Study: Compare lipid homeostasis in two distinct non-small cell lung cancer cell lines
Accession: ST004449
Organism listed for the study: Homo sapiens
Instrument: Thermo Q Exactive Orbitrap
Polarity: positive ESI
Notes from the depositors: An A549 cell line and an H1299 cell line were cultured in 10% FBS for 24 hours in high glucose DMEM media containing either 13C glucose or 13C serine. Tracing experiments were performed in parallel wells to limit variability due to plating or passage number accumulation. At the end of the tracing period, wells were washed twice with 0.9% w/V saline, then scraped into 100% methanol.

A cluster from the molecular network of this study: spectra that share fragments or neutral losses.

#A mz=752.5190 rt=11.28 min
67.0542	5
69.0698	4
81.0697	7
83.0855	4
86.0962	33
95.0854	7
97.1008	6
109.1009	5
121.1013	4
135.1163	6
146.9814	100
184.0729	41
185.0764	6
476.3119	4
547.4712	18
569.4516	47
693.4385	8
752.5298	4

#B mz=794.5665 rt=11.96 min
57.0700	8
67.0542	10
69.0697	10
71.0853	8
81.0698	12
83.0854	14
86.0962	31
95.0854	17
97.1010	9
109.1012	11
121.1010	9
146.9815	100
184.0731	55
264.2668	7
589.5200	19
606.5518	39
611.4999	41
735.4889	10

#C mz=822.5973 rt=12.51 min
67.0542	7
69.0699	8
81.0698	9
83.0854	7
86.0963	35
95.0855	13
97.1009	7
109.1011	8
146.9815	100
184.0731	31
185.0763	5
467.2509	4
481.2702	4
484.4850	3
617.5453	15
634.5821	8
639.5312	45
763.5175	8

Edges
A to C: +70.0783, +C5H10
B to C: +28.0308, +C2H4

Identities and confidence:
A: Fragment formulas: 146.9814 C2H5NaO4P+, 86.0962 C5H12N+. The ion is C40H76NNaO8P+. Class: Glycerophospholipids.
C: Ion formula probably C45H86NNaO8P+.
B: Ion formula probably C43H82NNaO8P+.
